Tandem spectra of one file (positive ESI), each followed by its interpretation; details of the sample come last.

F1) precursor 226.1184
{87.0442, 143}[C4H7O2+] {99.0440, 98}[C5H7O2+] {109.1014, 97}[C8H13+] {123.0805, 117}[C8H11O+] {126.0552, 105}[C6H8NO2+]
{136.0760, 88}[C8H10NO+] {140.0817, 135}[C6H10N3O+] {151.1116, 88} {166.0863, 101}[C9H12NO2+] {182.0815, 123}[C9H12NO3+]
{208.1081, 999}[C10H14N3O2+] {209.0811, 124} {210.0764, 123} {226.1186, 709}[C10H16N3O3+ (precursor)]
Assignment: C10H16N3O3+; most likely C10H15N3O3 as [M+H]+. No structure assigned. (p = 0.90). RT = 1.1 min

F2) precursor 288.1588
{81.0336, 999}[C5H5O+] {84.0809, 89}[C5H10N+] {101.0597, 44}[C5H9O2+] {124.1124, 102}[C8H14N+] {147.0805, 69}[C10H11O+]
{270.1485, 49}[C17H20NO2+] {272.0916, 55} {288.1591, 493}[C17H22NO3+ (precursor)]
Assignment: C17H22NO3+; most likely C17H21NO3 as [M+H]+. No structure assigned. (p = 0.70). RT = 1.2 min.
Possible structures for C17H21NO3 [M+H]+ (probability): C=CCc1ccccc1OCC(O)CNCc1ccco1: 16% | not listed: 84%

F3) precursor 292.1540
{70.0654, 186}[C4H8N+] {84.0808, 94}[C5H10N+] {86.0965, 118}[C5H12N+] {96.0445, 151}[C5H6NO+] {112.0869, 66}
{114.0552, 220}[C5H8NO2+] {116.0708, 85}[C5H10NO2+] {120.0810, 106}[C8H10N+] {177.1023, 74} {179.0703, 70}[C10H11O3+]
{183.0806, 119}[C13H11O+] {268.8909, 123} {274.1439, 183}[C16H20NO3+] {292.1540, 999}[C16H22NO4+ (precursor)]
Assignment: Composition C16H22NO4+; not identified further. (p = 0.98). RT = 1.1 min

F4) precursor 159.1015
{55.9348, 72} {72.9373, 67} {81.0700, 87}[C6H9+] {90.9477, 51} {95.0855, 65}[C7H11+]
{97.0648, 999}[C6H9O+] {98.0681, 72} {113.9638, 346} {123.0805, 69}[C8H11O+] {128.9509, 115}
{131.9744, 103} {135.9456, 55} {140.1072, 77} {141.0912, 429}[C8H13O2+]
Assignment: C8H15O3+; most likely C8H14O3 as [M+H]+. No structure assigned. (p = 0.96). RT = 1.1 min

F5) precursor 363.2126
{72.0810, 91}[C4H10N+] {81.0337, 90}[C5H5O+] {84.0808, 73}[C5H10N+] {86.0965, 214}[C5H12N+] {96.0444, 93}[C5H6NO+]
{150.0915, 212}[C9H12NO+] {164.1070, 210}[C10H14NO+] {166.1228, 135}[C10H16NO+] {186.1127, 131}[C9H16NO3+] {200.1286, 217}[C10H18NO3+]
{231.1705, 84}[C11H23N2O3+] {263.1743, 174}[C15H23N2O2+] {309.1808, 999}[C16H25N2O4+] {310.1843, 214}
Assignment: C16H31N2O7+; most likely C16H30N2O7 as [M+H]+. No structure assigned. (p = 0.96). RT = 1.1 min

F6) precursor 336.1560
{81.0335, 40}[C5H5O+] {180.1021, 40}[C10H14NO2+] {246.1234, 172}[C13H16N3O2+] {258.1235, 348}[C14H16N3O2+] {259.1270, 69}
{272.1395, 60}[C15H18N3O2+] {276.1342, 999}[C14H18N3O3+] {277.1379, 149} {282.1234, 67}[C16H16N3O2+] {300.1341, 214}[C16H18N3O3+]
{306.1447, 44}[C15H20N3O4+] {318.1451, 236}[C16H20N3O4+] {319.1472, 62} {336.1550, 169}[C16H22N3O5+ (precursor)]
Assignment: C16H22N3O5+; most likely C16H21N3O5 as [M+H]+. No structure assigned. (p = 0.94). RT = 1.3 min

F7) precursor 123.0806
{67.0545, 155}[C5H7+] {69.0338, 121}[C4H5O+] {79.0180, 214}[C5H3O+] {79.0544, 307}[C6H7+] {81.0700, 134}[C6H9+]
{88.0232, 109} {95.0491, 397}[C6H7O+] {95.0855, 252}[C7H11+] {96.0444, 364} {97.0648, 159}[C6H9O+]
{100.0243, 186} {105.0699, 110}[C8H9+] {107.0856, 206} {123.0806, 999}[C8H11O+ (precursor)]
Assignment: Composition C8H11O+; not identified further. May be an in-source fragment. (p = 0.99). RT = 1.2 min

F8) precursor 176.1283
{81.0700, 46}[C6H9+] {97.0648, 639}[C6H9O+] {98.0681, 42} {99.0803, 50}[C6H11O+] {106.9920, 43}
{123.0806, 60}[C8H11O+] {125.0027, 61} {128.9509, 95} {141.0912, 999}[C8H13O2+] {142.0945, 82}
{159.1014, 42}[C8H15O3+] {172.9523, 53}
Assignment: C8H18NO3+; most likely C8H14O3 as [M+NH4]+. No structure assigned. (p = 0.97). RT = 1.1 min.
Possible structures for C8H14O3 [M+NH4]+ (probability): 5-ethyl-5-[(1R)-1-hydroxyethyl]oxolan-2-one, CCC1(C(C)O)CCC(=O)O1: 5% | 4-ethyl-5-oxohexanoic acid, CCC(CCC(=O)O)C(C)=O: 5% | 6-(1-hydroxyethyl)-5-methyloxan-2-one, CC(O)C1OC(=O)CCC1C: 4% | not listed: 86%

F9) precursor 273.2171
{70.0655, 79}[C4H8N+] {72.0810, 50}[C4H10N+] {81.0336, 53}[C5H5O+] {84.0808, 430}[C5H10N+] {86.0965, 999}[C5H12N+]
{87.0998, 52} {98.0966, 91}[C6H12N+] {99.0442, 46}[C5H7O2+] {103.1229, 97}[C5H15N2+] {142.0865, 411}[C7H12NO2+]
{159.1127, 144}[C7H15N2O2+] {178.1228, 246}[C11H16NO+] {256.1907, 54}[C14H26NO3+] {273.2174, 199}[C14H29N2O3+ (precursor)]
Assignment: C14H29N2O3+; most likely C14H28N2O3 as [M+H]+. No structure assigned. (p = 0.86). RT = 1.2 min

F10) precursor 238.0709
{84.0445, 230}[C4H6NO+] {89.0597, 374} {114.0551, 517}[C5H8NO2+] {133.0862, 140} {142.0501, 999}[C6H8NO3+]
{143.0535, 81} {164.0706, 164}[C9H10NO2+] {170.0449, 51}[C7H8NO4+] {192.0657, 145}[C10H10NO3+] {238.0710, 93}[C11H12NO5+ (precursor)]
Assignment: C11H12NO5+; most likely C11H11NO5 as [M+H]+. No structure assigned. Class: Carboxylic acids and derivatives. (p = 0.98). RT = 1.1 min.
Possible structures for C11H11NO5 [M+H]+ (probability): O=C(CN1C(=O)CCC1C(=O)O)c1ccco1: 43% | not listed: 57%

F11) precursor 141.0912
{55.0183, 67}[C3H3O+] {56.9426, 72} {72.9373, 165} {90.9476, 99} {97.0648, 999}[C6H9O+]
{98.0681, 76} {113.9638, 499} {131.9744, 110} {141.0912, 45}[C8H13O2+ (precursor)]
Assignment: Composition C8H13O2+; not identified further. (p = 1.00). RT = 1.1 min.
Possible structures for C8H12O2 [M+H]+ (probability): ethenyl hex-2-enoate, C=COC(=O)C=CCCC: 23% | 6-ethenoxyhex-1-en-3-one, C=COCCCC(=O)C=C: 7% | CCCC=CC(=O)CC=O (in silico): 5% | 5-oxooct-6-enal, CC=CC(=O)CCCC=O: 4% | ethenyl 4-methylpent-2-enoate, C=COC(=O)C=CC(C)C: 4% | not listed: 57%

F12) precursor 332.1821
{84.0446, 119}[C4H6NO+] {86.0965, 619}[C5H12N+] {102.0550, 445}[C4H8NO2+] {130.0866, 200}[C6H12NO2+] {132.1020, 429}[C6H14NO2+]
{149.0597, 243}[C9H9O2+] {155.0815, 370}[C7H11N2O2+] {159.0917, 131}[C10H11N2+] {173.0922, 999}[C7H13N2O3+] {175.1080, 141}[C7H15N2O3+]
{201.0875, 505}[C8H13N2O4+] {203.1032, 187}[C8H15N2O4+] {243.1339, 123}[C11H19N2O4+] {317.1132, 120}
Assignment: C14H26N3O6+; most likely C14H25N3O6 as [M+H]+. No structure assigned. (p = 0.94). RT = 1.1 min
